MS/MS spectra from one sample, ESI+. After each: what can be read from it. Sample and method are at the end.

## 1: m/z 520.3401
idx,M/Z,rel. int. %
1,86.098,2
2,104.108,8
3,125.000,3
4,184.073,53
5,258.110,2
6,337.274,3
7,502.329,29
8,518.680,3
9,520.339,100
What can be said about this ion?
LPC 18:2, C26H50NO7P, [M+H]+; lysophosphatidylcholine by its class-specific fragments. Double-bond position and branching are not determined. Retention 81 s.
Fragment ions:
  520.339 = precursor
  502.329 = C26H49NO6P+ (H2O lost)
  337.274 = C21H37O3+
  184.073 = C5H15NO4P+
  125.000 = C2H6O4P+
  104.108 = C5H14NO+

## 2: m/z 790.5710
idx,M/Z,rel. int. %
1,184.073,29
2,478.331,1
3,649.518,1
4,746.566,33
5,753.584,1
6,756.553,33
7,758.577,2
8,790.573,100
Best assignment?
Level 3: PC O-38:7 | C46H80NO7P | [M+H]+. Retention 398 s.
Fragment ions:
  790.573 = precursor
  184.073 = C5H15NO4P+

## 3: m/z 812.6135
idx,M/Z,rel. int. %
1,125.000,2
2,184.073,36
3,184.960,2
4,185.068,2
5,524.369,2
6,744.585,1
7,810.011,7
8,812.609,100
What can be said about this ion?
Level 3: PC 38:3 | C46H86NO8P | [M+H]+. Sum composition; the individual chains are not resolved. Retention 439 s.
Fragment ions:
  812.609 = precursor
  524.369 = C26H55NO7P+
  184.073 = C5H15NO4P+
  125.000 = C2H6O4P+

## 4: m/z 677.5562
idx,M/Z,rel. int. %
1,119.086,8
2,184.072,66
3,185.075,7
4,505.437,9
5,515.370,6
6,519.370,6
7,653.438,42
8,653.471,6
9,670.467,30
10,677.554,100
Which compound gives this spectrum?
SM 32:0;O2, C37H77N2O6P, [M+H]+; sphingomyelin by its class-specific fragments. Retention 333 s.
Fragment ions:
  677.554 = precursor
  505.437 = C29H62O4P+
  184.072 = C5H15NO4P+
  119.086 = C9H11+

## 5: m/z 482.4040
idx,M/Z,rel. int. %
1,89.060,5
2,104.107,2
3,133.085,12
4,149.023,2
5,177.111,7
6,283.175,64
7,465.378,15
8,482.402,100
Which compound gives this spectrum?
C25H56NO7+; most likely C25H52O7 as [M+NH4]+. No structure assigned. Class: Organooxygen compounds. Retention 120 s.
Fragment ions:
  482.402 = precursor
  465.378 = C25H53O7+ (NH3 lost)
  283.175 = C12H27O7+
Ranked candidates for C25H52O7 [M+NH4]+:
  22% CCCCCCCCCCCCCOCCOCCOCCOCCOCCOCCO
  10% CCCCCCCCCCCC(C)OCCOCCOCCOCCOCCOCCO (in silico)
  68% none of these

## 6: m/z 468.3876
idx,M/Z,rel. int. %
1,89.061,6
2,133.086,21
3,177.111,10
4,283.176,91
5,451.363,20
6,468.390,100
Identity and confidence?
C24H54NO7+; most likely C24H50O7 as [M+NH4]+. No structure assigned. Class: Organooxygen compounds. Retention 98 s.
Fragment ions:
  468.390 = precursor
  451.363 = C24H51O7+ (NH3 lost)
  283.176 = C12H27O7+
Ranked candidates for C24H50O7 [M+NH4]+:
  45% Hexaethylene glycol monododecyl ether, CCCCCCCCCCCCOCCOCCOCCOCCOCCOCCO
  4% CCCCCCCCCCC(C)OCCOCCOCCOCCOCCOCCO (in silico)
  3% CCCCCCCC(CCCC)OCCOCCOCCOCCOCCOCCO
  48% none of these

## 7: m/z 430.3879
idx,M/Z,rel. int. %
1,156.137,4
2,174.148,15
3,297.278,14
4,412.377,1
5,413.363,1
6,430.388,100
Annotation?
C25H52NO4+; most likely C25H51NO4 as [M+H]+. No structure assigned. Retention 260 s.
Fragment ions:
  430.388 = precursor
  413.363 = C25H49O4+ (NH3 lost)
  412.377 = C25H50NO3+ (H2O lost)
  297.278 = C19H37O2+
  174.148 = C9H20NO2+
  156.137 = C9H18NO+
Ranked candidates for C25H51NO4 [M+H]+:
  17% CCCCCCCCCCCCCCCC(=O)OC(C)CN(CC(C)O)CC(C)O (in silico)
  83% none of these

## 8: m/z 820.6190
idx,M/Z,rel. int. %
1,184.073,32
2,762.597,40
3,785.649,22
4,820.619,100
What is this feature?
Lipid: PC O-40:6 (C48H86NO7P, [M+H]+). Sum composition; the individual chains are not resolved. Retention 447 s.
Fragment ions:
  820.619 = precursor
  184.073 = C5H15NO4P+

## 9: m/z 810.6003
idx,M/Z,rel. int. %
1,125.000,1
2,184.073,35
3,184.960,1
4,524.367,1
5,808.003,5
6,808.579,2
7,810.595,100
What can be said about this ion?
[M+H]+ of PC 38:4, C46H84NO8P (rule-based lipid annotation). Retention 424 s.
Fragment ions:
  810.595 = precursor
  184.073 = C5H15NO4P+

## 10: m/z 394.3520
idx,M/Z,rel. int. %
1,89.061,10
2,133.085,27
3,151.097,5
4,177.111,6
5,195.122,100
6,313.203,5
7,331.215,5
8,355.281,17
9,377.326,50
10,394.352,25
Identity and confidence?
C21H48NO5+; most likely C21H44O5 as [M+NH4]+. No structure assigned. Class: Organooxygen compounds. Retention 132 s.
Fragment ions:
  394.352 = precursor
  377.326 = C21H45O5+ (NH3 lost)
  195.122 = C8H19O5+
  151.097 = C6H15O4+
Ranked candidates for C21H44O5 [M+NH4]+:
  26% 2-[2-[2-(2-tridecoxyethoxy)ethoxy]ethoxy]ethanol, CCCCCCCCCCCCCOCCOCCOCCOCCO
  3% 2-[2-[2-[2-(11-methyldodecoxy)ethoxy]ethoxy]ethoxy]ethanol, CC(C)CCCCCCCCCCOCCOCCOCCOCCO
  71% none of these

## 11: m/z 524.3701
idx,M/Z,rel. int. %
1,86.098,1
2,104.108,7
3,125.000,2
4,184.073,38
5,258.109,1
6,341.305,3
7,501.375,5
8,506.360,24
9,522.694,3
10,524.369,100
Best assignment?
Level 3: LPC 18:0 | C26H54NO7P | [M+H]+. Retention 148 s.
Fragment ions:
  524.369 = precursor
  506.360 = C26H53NO6P+ (H2O lost)
  341.305 = C21H41O3+
  184.073 = C5H15NO4P+
  125.000 = C2H6O4P+
  104.108 = C5H14NO+

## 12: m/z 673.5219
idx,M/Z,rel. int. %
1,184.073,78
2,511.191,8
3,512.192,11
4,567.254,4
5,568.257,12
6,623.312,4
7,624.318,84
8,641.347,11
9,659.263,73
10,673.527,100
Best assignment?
Level 3: SM 32:2;O2 | C37H73N2O6P | [M+H]+. Sum composition; the individual chains are not resolved. Retention 286 s.
Fragment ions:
  673.527 = precursor
  184.073 = C5H15NO4P+

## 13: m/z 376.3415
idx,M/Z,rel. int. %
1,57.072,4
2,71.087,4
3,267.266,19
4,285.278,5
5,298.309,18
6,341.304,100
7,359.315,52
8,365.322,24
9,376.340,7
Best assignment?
C21H46NO4+; most likely C21H42O4 as [M+NH4]+. No structure assigned. Class: Glycerolipids. Retention 223 s.
Fragment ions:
  376.340 = precursor
  359.315 = C21H43O4+ (NH3 lost)
  341.304 = C21H41O3+ (H2O + NH3 lost)
  298.309 = C19H40NO+ (C2H6O3 lost)
  285.278 = C18H37O2+ (C3H9NO2 lost)
  267.266 = C18H35O+

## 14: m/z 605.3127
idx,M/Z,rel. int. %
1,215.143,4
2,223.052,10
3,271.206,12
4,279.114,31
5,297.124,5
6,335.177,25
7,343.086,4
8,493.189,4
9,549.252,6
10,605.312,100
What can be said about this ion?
Level 3: C33H50O6P2 | [M+H]+ | Bis (2,4-di-tert-butylphenyl) pentaerythritol diphosphite or isomer | CC(C)(C)c1ccc(OP2OCC3(COP(Oc4ccc(C(C)(C)C)cc4C(C)(C)C)OC3)CO2)c(C(C)(C)C)c1. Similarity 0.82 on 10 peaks. Retention 438 s.
Fragment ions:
  605.312 = precursor
  279.114 = C15H20O3P+
  271.206 = C19H27O+
  223.052 = C11H12O3P+
  215.143 = C15H19O+

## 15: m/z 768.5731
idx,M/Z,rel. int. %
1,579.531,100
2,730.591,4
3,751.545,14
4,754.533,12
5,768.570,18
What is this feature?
Lipid: PG 34:0 (C40H79O10P, [M+NH4]+). Retention 377 s.
Fragment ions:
  768.570 = precursor
  751.545 = C40H80O10P+ (NH3 lost)
  579.531 = C37H71O4+

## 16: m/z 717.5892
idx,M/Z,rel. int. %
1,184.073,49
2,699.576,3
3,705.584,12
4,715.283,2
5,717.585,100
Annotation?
[M+H]+ of SM 35:1;O2, C40H81N2O6P (rule-based lipid annotation). Only the total of carbons and double bonds is known. Retention 376 s.
Fragment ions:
  717.585 = precursor
  699.576 = C40H80N2O5P+ (H2O lost)
  184.073 = C5H15NO4P+

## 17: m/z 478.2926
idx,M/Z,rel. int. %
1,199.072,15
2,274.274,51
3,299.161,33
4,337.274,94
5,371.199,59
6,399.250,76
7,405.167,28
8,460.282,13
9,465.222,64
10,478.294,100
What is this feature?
Level 3: LPE 18:2 | C23H44NO7P | [M+H]+. Retention 78 s.
Fragment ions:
  478.294 = precursor
  460.282 = C23H43NO6P+ (H2O lost)
  399.250 = C18H40O7P+ (C5H5N lost)
  337.274 = C21H37O3+
  299.161 = C12H28O6P+
  274.274 = C16H36NO2+
  199.072 = C6H16O5P+

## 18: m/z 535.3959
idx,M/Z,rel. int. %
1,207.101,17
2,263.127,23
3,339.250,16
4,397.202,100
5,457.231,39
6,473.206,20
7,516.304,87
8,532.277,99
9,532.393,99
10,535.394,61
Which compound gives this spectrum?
Unassigned. Retention 73 s.

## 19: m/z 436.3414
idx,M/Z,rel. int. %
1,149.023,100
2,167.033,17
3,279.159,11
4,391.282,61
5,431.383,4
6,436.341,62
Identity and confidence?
C26H46NO4+; most likely C26H42O4 as [M+NH4]+. No structure assigned. Class: Benzene and substituted derivatives. Retention 202 s.
Fragment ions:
  436.341 = precursor
  391.282 = C24H39O4+ (C2H7N lost)
  279.159 = C16H23O4+
  167.033 = C8H7O4+
  149.023 = C8H5O3+

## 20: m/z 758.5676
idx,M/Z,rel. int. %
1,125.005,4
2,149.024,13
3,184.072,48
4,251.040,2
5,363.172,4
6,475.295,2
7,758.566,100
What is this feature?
Fragments are those of a phosphatidylcholine. Mass fits PC 34:2, C42H80NO8P, as [M+H]+. Only the total of carbons and double bonds is known. Retention 307 s.
Fragment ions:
  758.566 = precursor
  184.072 = C5H15NO4P+
  149.024 = C8H5O3+

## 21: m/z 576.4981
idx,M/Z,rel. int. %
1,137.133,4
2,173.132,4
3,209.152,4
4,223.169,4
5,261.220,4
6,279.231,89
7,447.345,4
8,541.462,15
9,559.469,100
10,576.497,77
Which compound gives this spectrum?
Ion formula C36H66NO4+; adduct and structure open. Retention 238 s.
Fragment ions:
  576.497 = precursor
  559.469 = C36H63O4+ (NH3 lost)
  541.462 = C36H61O3+ (H2O + NH3 lost)
  279.231 = C18H31O2+
  209.152 = C13H21O2+
  173.132 = C13H17+
  137.133 = C10H17+

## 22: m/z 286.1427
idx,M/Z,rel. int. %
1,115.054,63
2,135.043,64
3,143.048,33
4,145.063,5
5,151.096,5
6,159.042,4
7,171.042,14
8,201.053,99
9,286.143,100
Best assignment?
C17H19NO3, seen as [M+H]+. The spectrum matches Piperine, O=C(C=CC=Cc1ccc2c(c1)OCO2)N1CCCCC1 (MSI level 2). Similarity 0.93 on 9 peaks. Retention 36 s.
Fragment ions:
  286.143 = precursor
  201.053 = C12H9O3+ from *C(=O)C=CC=Cc1ccc2c(c1)OCO2
  143.048 = C10H7O+
  115.054 = C9H7+

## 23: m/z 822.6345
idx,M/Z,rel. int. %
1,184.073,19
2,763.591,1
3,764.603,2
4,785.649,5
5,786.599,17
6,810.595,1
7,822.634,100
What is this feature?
ether phosphatidylcholine; PC O-40:5; C48H88NO7P; [M+H]+. Retention 457 s.
Fragment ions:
  822.634 = precursor
  764.603 = C46H85O6P+•
  184.073 = C5H15NO4P+

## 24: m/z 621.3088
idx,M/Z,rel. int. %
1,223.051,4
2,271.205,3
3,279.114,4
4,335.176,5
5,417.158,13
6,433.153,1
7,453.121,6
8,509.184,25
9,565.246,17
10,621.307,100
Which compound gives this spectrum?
C33H51O7P2+; most likely C33H50O7P2 as [M+H]+. No structure assigned. Retention 280 s.
Fragment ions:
  621.307 = precursor
  565.246 = C29H43O7P2+ (C4H8 lost)
  509.184 = C25H35O7P2+
  453.121 = C21H27O7P2+
  433.153 = C19H31O7P2+
  417.158 = C19H31O6P2+
  271.205 = C19H27O+
  223.051 = C11H12O3P+
Ranked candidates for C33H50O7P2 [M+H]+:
  30% CC(C)(C)c1ccc(OP2OCC3(CO2)COP(=O)(Oc2ccc(C(C)(C)C)cc2C(C)(C)C)OC3)c(C(C)(C)C)c1
  4% CC(C)(C)c1ccc(OP2(=O)OCC3(CO2)COP(=O)(c2ccc(C(C)(C)C)cc2C(C)(C)C)OC3)c(C(C)(C)C)c1 (in silico)
  66% none of these

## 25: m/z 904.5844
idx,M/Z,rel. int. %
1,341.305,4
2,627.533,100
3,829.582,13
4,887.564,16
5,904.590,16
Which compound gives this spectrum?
C47H87NO13P+; most likely C47H83O13P as [M+NH4]+. No structure assigned. Class: Glycerophospholipids. Retention 348 s.
Fragment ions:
  904.590 = precursor
  887.564 = C47H84O13P+ (NH3 lost)
  627.533 = C41H71O4+
  341.305 = C21H41O3+

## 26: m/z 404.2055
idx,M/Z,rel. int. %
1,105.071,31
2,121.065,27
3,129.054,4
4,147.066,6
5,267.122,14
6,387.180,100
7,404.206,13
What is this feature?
C22H30NO6+; most likely C22H26O6 as [M+NH4]+. No structure assigned. Retention 30 s.
Fragment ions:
  404.206 = precursor
  387.180 = C22H27O6+ (NH3 lost)
  267.122 = C14H19O5+
  147.066 = C6H11O4+
  129.054 = C6H9O3+
  121.065 = C8H9O+
Ranked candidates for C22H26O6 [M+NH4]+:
  47% Cc1ccc(C2OC3COC(c4ccc(C)cc4)OC3C(C(O)CO)O2)cc1
  6% Cc1cccc(C2OC3COC(c4cccc(C)c4)OC3C(C(O)CO)O2)c1
  5% Cc1ccccc1C1OC2COC(c3ccccc3C)OC2C(C(O)CO)O1
  4% Cc1ccc(C2OCC(C3OC(c4ccc(C)cc4)OC3C(O)CO)O2)cc1
  38% none of these

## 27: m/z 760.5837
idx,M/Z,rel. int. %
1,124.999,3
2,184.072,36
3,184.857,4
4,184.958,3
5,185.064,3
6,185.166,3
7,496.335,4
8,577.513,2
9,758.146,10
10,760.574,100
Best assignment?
Lipid: PC 34:1 (C42H82NO8P, [M+H]+). Retention 410 s.
Fragment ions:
  184.072 = C9H12O4+•
  124.999 = C2H6O4P+

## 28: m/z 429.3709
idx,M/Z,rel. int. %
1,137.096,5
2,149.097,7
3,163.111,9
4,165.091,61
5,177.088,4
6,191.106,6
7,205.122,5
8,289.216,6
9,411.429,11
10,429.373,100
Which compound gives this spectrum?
Ion formula C29H49O2+; adduct and structure open. Retention 327 s.
Fragment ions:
  429.373 = precursor
  289.216 = C19H29O2+
  205.122 = C13H17O2+
  191.106 = C12H15O2+
  165.091 = C10H13O2+
  163.111 = C11H15O+
  137.096 = C9H13O+

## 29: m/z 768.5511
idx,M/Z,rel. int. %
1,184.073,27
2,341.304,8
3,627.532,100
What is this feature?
Ion formula C43H79NO8P+; adduct and structure open. Class: Glycerophospholipids. Retention 425 s.
Fragment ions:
  627.532 = C41H71O4+
  341.304 = C21H41O3+
  184.073 = C5H15NO4P+

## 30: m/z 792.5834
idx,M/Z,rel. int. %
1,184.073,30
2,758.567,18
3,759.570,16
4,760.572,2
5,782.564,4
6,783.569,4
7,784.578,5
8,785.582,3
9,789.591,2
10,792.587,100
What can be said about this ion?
ether phosphatidylcholine; PC O-38:6; C46H82NO7P; [M+H]+. Sum composition; the individual chains are not resolved. Retention 388 s.
Fragment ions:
  792.587 = precursor
  184.073 = C5H15NO4P+

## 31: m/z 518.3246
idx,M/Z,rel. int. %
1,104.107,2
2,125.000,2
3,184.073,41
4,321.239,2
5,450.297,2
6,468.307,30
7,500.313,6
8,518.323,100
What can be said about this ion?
Fragments are those of a lysophosphatidylcholine. Mass fits LPC 18:3, C26H48NO7P, as [M+H]+. The chain is known only by its carbons and double bonds. Retention 65 s.
Fragment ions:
  518.323 = precursor
  500.313 = C26H47NO6P+ (H2O lost)
  468.307 = C22H47NO7P+ (C4H2 lost)
  450.297 = C22H45NO6P+ (C4H4O lost)
  184.073 = C5H15NO4P+
  104.107 = C5H14NO+

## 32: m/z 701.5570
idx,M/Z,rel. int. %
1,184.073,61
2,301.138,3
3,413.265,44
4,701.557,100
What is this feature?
[M+H]+ of SM 34:2;O2, C39H77N2O6P (rule-based lipid annotation). Retention 317 s.
Fragment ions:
  701.557 = precursor
  184.073 = C5H15NO4P+

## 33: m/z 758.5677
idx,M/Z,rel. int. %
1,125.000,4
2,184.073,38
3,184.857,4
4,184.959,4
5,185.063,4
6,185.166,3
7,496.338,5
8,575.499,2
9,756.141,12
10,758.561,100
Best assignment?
Lipid: PC 34:2 (C42H80NO8P, [M+H]+). Retention 382 s.
Fragment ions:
  758.561 = precursor
  575.499 = C37H67O4+
  496.338 = C24H51NO7P+
  184.073 = C5H15NO4P+
  125.000 = C2H6O4P+

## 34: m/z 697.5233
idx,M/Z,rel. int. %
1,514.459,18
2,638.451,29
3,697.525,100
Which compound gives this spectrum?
[M+Na]+ of SM 32:1;O2, C37H75N2O6P. Retention 323 s.
Fragment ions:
  697.525 = precursor
  638.451 = C34H66NNaO6P+ (C3H9N lost)

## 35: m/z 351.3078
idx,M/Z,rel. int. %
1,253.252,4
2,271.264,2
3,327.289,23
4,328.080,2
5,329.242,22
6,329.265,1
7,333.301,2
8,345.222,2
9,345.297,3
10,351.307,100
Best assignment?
No confident match or formula. Retention 189 s.

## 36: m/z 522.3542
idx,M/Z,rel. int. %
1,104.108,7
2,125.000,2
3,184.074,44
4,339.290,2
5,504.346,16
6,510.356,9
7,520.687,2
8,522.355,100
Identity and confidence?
Lipid: LPC 18:1 (C26H52NO7P, [M+H]+). The chain is known only by its carbons and double bonds. Retention 112 s.
Fragment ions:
  522.355 = precursor
  504.346 = C26H51NO6P+ (H2O lost)
  339.290 = C21H39O3+
  184.074 = C5H15NO4P+
  125.000 = C2H6O4P+

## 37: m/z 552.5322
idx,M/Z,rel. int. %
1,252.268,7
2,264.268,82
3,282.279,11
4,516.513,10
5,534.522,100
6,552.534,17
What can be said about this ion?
Level 3: Cer 18:1;O2/17:0 | C35H69NO3 | [M+H]+. Double-bond positions are not determined. Retention 428 s.
Fragment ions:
  552.534 = precursor
  534.522 = C35H68NO2+ (H2O lost)
  516.513 = C35H66NO+ (2 H2O lost)
  282.279 = C18H36NO+
  264.268 = C18H34N+
  252.268 = C17H34N+

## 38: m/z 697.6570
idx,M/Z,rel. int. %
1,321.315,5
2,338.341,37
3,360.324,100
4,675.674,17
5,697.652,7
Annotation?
Ion formula C44H86N2NaO2+; adduct and structure open. Retention 270 s.
Fragment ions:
  697.652 = precursor
  338.341 = C22H44NO+

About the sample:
Sample origin: Homo sapiens
This injection: material: plasma
Dataset: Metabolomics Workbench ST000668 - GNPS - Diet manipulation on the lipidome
